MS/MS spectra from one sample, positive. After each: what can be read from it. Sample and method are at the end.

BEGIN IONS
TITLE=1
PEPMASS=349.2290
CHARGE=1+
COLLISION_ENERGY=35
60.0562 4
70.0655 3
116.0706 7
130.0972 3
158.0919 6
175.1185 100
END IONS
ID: Composition C12H29N8O4+; not identified further. Class: Carboxylic acids and derivatives. It comes off at 756 s.
Peak formulas, by exact mass: 175.1185 C6H15N4O2+ (loss of C6H14N4O2); 158.0919 C6H12N3O2+ (loss of C6H17N5O2); 116.0706 C5H10NO2+

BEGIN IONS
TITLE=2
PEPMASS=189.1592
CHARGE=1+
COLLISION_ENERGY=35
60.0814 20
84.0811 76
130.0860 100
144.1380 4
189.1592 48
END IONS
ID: Composition C9H21N2O2+; not identified further. Class: Carboxylic acids and derivatives. It comes off at 636 s.
Peak formulas, by exact mass: 189.1592 C9H21N2O2+ precursor; 130.0860 C6H12NO2+ (loss of C3H9N); 84.0811 C5H10N+ (loss of C4H11NO2); 60.0814 C3H10N+ (loss of C6H11NO2)

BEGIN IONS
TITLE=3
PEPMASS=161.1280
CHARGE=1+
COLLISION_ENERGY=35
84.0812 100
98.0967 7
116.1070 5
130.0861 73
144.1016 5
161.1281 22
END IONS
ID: C7H16N2O2, seen as [M+H]+. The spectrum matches N-Methyllysine, CNCCCCC(N)C(=O)O (MSI level 2). (Carboxylic acids and derivatives). It comes off at 674 s.
Peak formulas, by exact mass: 161.1281 C7H17N2O2+ precursor; 144.1016 C7H14NO2+ (loss of NH3); 130.0861 C6H12NO2+ (loss of CH5N); 116.1070 C6H14NO+ (loss of CH3NO); 98.0967 C6H12N+ (loss of CH5NO2); 84.0812 C5H10N+ (loss of C2H7NO2)

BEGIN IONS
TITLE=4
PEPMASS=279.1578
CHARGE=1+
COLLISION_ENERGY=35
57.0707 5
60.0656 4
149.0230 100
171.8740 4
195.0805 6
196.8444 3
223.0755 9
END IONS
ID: Likely formula C16H22O4 ([M+H]+, ion C16H23O4+). Class: Benzene and substituted derivatives. It comes off at 970 s.
Chance of each structure for C16H22O4 [M+H]+: 0.30 Dibutyl phthalate, CCCCOC(=O)c1ccccc1C(=O)OCCCC; 0.11 Diisobutyl phthalate, CC(C)COC(=O)c1ccccc1C(=O)OCC(C)C; 0.04 MEHP, CCCCC(CC)COC(=O)c1ccccc1C(=O)O; 0.55 something else
Peak formulas, by exact mass: 195.0805 C14H11O+ (loss of C2H12O3); 149.0230 C8H5O3+ (loss of C8H18O); 57.0707 C4H9+

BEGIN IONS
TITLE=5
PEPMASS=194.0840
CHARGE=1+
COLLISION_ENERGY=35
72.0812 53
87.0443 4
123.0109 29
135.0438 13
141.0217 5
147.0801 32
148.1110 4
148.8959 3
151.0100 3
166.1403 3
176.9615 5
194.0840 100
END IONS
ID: Composition C7H16NO3S+; not identified further. This ion alone may not settle the call. It comes off at 879 s.
Peak formulas, by exact mass: 194.0840 C7H16NO3S+ precursor; 123.0109 C3H7O3S+ (loss of C4H9N); 87.0443 C4H7O2+ (loss of C3H9NOS); 72.0812 C4H10N+ (loss of C3H6O3S)

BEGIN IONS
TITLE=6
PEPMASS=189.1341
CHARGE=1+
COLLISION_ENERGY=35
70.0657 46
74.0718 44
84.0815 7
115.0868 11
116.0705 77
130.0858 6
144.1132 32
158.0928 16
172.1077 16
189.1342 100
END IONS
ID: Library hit: Targinine; C7H16N4O2; [M+H]+; CNC(=N)NCCCC(N)C(=O)O. Compound class: Carboxylic acids and derivatives. It comes off at 677 s.
Peak formulas, by exact mass: 189.1342 C7H17N4O2+ precursor; 172.1077 C7H14N3O2+ (loss of NH3); 158.0928 C6H12N3O2+ (loss of CH5N); 144.1132 C6H14N3O+ (loss of CH3NO); 116.0705 C5H10NO2+ from *CCCC(N)C(=O)O; 115.0868 C5H11N2O+ (loss of C2H6N2O); 70.0657 C4H8N+ (loss of C3H9N3O2)

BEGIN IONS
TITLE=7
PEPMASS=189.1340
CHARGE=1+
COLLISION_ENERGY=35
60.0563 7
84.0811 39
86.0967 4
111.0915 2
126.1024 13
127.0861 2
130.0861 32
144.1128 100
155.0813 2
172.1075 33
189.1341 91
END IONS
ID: Homoarginine, C7H16N4O2, [M+H]+, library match (level 2). SMILES N=C(N)NCCCCC(N)C(=O)O. Compound class: Organic acids and derivatives > Carboxylic acids and derivatives. It comes off at 794 s.
Peak formulas, by exact mass: 189.1341 C7H17N4O2+ precursor; 172.1075 C7H14N3O2+ (loss of NH3); 144.1128 C6H14N3O+ (loss of CH3NO); 130.0861 C6H12NO2+ from *CCCCC(N)C(=O)O; 127.0861 C6H11N2O+ (loss of CH6N2O); 126.1024 C6H12N3+ (loss of CH5NO2); 111.0915 C6H11N2+ (loss of CH6N2O2); 86.0967 C5H12N+ (loss of C2H5N3O2); 84.0811 C5H10N+ (loss of C2H7N3O2)

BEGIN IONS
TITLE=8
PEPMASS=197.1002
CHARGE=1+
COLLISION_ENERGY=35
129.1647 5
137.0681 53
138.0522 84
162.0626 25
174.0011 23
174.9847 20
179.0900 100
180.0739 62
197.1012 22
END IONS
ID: Neutral formula C6H14N4O2 ([M+Na]+); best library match Arginine, SMILES N=C(N)NCCCC(N)C(=O)O. Class: Carboxylic acids and derivatives. It comes off at 750 s.
Peak formulas, by exact mass: 197.1012 C6H14N4NaO2+ precursor; 180.0739 C6H11N3NaO2+ (loss of NH3); 179.0900 C6H12N4NaO+ (loss of H2O); 138.0522 C5H9NNaO2+ (loss of CH5N3); 137.0681 C5H10N2NaO+ (loss of CH4N2O)

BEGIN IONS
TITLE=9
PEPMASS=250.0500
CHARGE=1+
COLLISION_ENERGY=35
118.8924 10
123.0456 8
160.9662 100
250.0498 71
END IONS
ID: Composition C7H17KNO4S+; not identified further. This ion alone may not settle the call. It comes off at 1060 s.
Peak formulas, by exact mass: 250.0498 C7H17KNO4S+ precursor; 160.9662 C3H6KO3S+ (loss of C4H11NO)

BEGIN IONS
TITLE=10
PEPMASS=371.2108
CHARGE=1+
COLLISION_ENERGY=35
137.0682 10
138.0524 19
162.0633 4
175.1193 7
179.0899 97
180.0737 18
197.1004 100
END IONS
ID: Composition C12H28N8NaO4+; not identified further. Class: Carboxylic acids and derivatives. It comes off at 757 s.
Peak formulas, by exact mass: 179.0899 C6H12N4NaO+ (loss of C6H16N4O3); 175.1193 C6H15N4O2+ (loss of C6H13N4NaO2); 137.0682 C5H10N2NaO+

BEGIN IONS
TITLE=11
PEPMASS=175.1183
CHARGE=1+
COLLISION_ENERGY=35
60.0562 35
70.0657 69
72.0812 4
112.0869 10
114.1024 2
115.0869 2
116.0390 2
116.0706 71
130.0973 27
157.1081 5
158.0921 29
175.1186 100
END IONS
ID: Neutral formula C6H14N4O2 ([M+H]+); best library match Arginine, SMILES N=C(N)NCCCC(N)C(=O)O. (Organic acids and derivatives > Carboxylic acids and derivatives). It comes off at 763 s.
Peak formulas, by exact mass: 175.1186 C6H15N4O2+ precursor; 158.0921 C6H12N3O2+ (loss of NH3); 157.1081 C6H13N4O+ (loss of H2O); 130.0973 C5H12N3O+ (loss of CH3NO); 116.0706 C5H10NO2+ from *CCCC(N)C(=O)O; 115.0869 C5H11N2O+ (loss of CH4N2O); 114.1024 C5H12N3+ (loss of CH3NO2); 112.0869 C5H10N3+ (loss of CH5NO2); 72.0812 C4H10N+ (loss of C2H5N3O2); 70.0657 C4H8N+ (loss of C2H7N3O2)

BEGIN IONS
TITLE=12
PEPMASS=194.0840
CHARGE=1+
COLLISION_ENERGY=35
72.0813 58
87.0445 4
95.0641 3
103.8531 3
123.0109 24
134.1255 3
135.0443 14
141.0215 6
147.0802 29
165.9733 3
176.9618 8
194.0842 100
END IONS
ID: Composition C7H16NO3S+; not identified further. This ion alone may not settle the call. It comes off at 854 s.
Peak formulas, by exact mass: 194.0842 C7H16NO3S+ precursor; 123.0109 C3H7O3S+ (loss of C4H9N); 87.0445 C4H7O2+ (loss of C3H9NOS); 72.0813 C4H10N+ (loss of C3H6O3S)

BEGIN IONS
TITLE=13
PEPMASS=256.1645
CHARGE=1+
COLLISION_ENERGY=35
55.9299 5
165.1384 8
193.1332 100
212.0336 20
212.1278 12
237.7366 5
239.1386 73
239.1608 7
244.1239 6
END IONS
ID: Likely formula C12H18N2O3 ([M+NH4]+, ion C12H22N3O3+). It comes off at 1089 s.
Peak formulas, by exact mass: 239.1386 C12H19N2O3+ (loss of NH3); 212.1278 C11H18NO3+ (loss of CH4N2); 193.1332 C11H17N2O+ (loss of CH5NO2); 165.1384 C10H17N2+ (loss of C2H5NO3)

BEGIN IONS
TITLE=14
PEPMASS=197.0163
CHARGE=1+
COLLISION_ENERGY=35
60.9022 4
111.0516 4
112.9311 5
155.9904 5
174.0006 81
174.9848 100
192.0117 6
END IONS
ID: No confident match or formula. It comes off at 921 s.

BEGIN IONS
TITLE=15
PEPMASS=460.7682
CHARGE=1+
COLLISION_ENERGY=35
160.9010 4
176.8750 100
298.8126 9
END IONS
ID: No confident match or formula. It comes off at 1029 s.

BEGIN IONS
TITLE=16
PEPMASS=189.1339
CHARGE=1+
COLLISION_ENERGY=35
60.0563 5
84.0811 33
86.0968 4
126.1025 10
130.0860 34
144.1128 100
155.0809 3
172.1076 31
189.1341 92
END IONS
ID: [M+H]+ of Homoarginine (C7H16N4O2); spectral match. O=C(O)C(N)CCCCNC(=N)N. Class: Organic acids and derivatives / Carboxylic acids and derivatives. It comes off at 770 s.
Peak formulas, by exact mass: 189.1341 C7H17N4O2+ precursor; 172.1076 C7H14N3O2+ (loss of NH3); 144.1128 C6H14N3O+ (loss of CH3NO); 130.0860 C6H12NO2+ from *CCCCC(N)C(=O)O; 126.1025 C6H12N3+ (loss of CH5NO2); 86.0968 C5H12N+ (loss of C2H5N3O2); 84.0811 C5H10N+ (loss of C2H7N3O2)

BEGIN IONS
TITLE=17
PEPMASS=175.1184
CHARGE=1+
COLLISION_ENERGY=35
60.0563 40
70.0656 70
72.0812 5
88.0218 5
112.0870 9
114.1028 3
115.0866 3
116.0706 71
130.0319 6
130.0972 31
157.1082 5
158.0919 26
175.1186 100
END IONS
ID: [M+H]+ of Arginine (C6H14N4O2); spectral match. N=C(N)NCCCC(N)C(=O)O. Class: Organic acids and derivatives / Carboxylic acids and derivatives. It comes off at 739 s.
Peak formulas, by exact mass: 175.1186 C6H15N4O2+ precursor; 158.0919 C6H12N3O2+ (loss of NH3); 157.1082 C6H13N4O+ (loss of H2O); 130.0972 C5H12N3O+ (loss of CH3NO); 116.0706 C5H10NO2+ from *CCCC(N)C(=O)O; 115.0866 C5H11N2O+ (loss of CH4N2O); 114.1028 C5H12N3+ (loss of CH3NO2); 112.0870 C5H10N3+ (loss of CH5NO2); 72.0812 C4H10N+ (loss of C2H5N3O2); 70.0656 C4H8N+ (loss of C2H7N3O2)

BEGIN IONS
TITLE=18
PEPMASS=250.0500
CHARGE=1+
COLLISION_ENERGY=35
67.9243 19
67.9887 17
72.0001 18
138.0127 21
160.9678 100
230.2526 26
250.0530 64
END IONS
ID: No confident match or formula. It comes off at 1136 s.

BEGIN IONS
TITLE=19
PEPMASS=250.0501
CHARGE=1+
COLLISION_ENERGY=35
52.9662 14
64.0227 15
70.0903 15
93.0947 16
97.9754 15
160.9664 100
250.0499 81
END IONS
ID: Composition C7H17KNO4S+; not identified further. This ion alone may not settle the call. It comes off at 1085 s.
Peak formulas, by exact mass: 250.0499 C7H17KNO4S+ precursor; 160.9664 C3H6KO3S+ (loss of C4H11NO)

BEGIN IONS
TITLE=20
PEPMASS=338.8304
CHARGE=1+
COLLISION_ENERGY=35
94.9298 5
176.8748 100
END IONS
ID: No annotation. It comes off at 1026 s.

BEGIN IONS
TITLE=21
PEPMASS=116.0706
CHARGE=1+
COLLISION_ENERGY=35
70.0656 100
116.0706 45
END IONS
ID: Best structure, with high confidence: Proline, O=C(O)C1CCCN1 (C5H9NO2, [M+H]+). Class: Carboxylic acids and derivatives. It comes off at 666 s.
Chance of each structure for C5H9NO2 [M+H]+: 0.91 Proline, O=C(O)C1CCCN1; 0.09 something else
Peak formulas, by exact mass: 116.0706 C5H10NO2+ precursor; 70.0656 C4H8N+ pyrrolinium (proline/pyrrolidine immonium)

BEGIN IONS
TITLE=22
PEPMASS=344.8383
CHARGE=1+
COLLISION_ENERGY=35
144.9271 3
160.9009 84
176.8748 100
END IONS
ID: No confident match or formula. It comes off at 1022 s.

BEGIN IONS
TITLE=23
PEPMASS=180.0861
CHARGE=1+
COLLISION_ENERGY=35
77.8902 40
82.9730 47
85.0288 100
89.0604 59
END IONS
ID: Composition C6H14NO5+; not identified further. It comes off at 666 s.
Peak formulas, by exact mass: 89.0604 C4H9O2+ (loss of C2H5NO3); 85.0288 C4H5O2+ (loss of C2H9NO3)

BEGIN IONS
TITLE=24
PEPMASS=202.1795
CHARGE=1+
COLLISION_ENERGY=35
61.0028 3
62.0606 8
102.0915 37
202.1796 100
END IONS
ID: Composition C11H24NO2+; not identified further. It comes off at 1118 s.
Chance of each structure for C11H23NO2 [M+H]+: 0.35 4-Hydroxy-1-(2-hydroxyethyl)-2,2,6,6-tetramethylpiperidine, CC1(C)CC(O)CC(C)(C)N1CCO; 0.65 something else
Peak formulas, by exact mass: 202.1796 C11H24NO2+ precursor; 102.0915 C5H12NO+ (loss of C6H12O); 62.0606 C2H8NO+ (loss of C9H16O)

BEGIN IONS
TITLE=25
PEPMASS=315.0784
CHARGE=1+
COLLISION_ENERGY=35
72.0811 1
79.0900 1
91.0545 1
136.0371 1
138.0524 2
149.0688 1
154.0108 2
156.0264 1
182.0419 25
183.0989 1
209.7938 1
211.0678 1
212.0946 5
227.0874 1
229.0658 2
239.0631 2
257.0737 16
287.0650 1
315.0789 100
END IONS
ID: Level 2: EDTA | C10H16N2O8 | [M+Na]+ | O=C(O)CN(CCN(CC(=O)O)CC(=O)O)CC(=O)O. Class: Organic acids and derivatives / Carboxylic acids and derivatives. It comes off at 623 s.
Peak formulas, by exact mass: 315.0789 C10H16N2NaO8+ precursor; 257.0737 C8H14N2NaO6+ (loss of C2H2O2); 239.0631 C8H12N2NaO5+ (loss of C2H4O3); 182.0419 C6H9NNaO4+ (loss of C4H7NO4); 156.0264 C4H7NNaO4+ (loss of C6H9NO4); 154.0108 C4H5NNaO4+ (loss of C6H11NO4); 138.0524 C5H9NNaO2+ (loss of C5H7NO6); 72.0811 C4H10N+

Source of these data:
Species: Mus musculus
MS platform: Thermo Q Exactive Orbitrap
Preparation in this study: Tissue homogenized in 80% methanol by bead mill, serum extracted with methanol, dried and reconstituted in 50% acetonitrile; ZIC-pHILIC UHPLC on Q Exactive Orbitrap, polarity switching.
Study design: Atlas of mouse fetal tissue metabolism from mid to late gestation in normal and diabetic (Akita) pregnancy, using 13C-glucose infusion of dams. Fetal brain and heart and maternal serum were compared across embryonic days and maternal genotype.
Treatment: 13C-glucose infusion of dam for 3 hours
Genotype: wild type dam
Material: maternal serum
Health: normal pregnancy (euglycemic)
Time: embryonic day 12
Study: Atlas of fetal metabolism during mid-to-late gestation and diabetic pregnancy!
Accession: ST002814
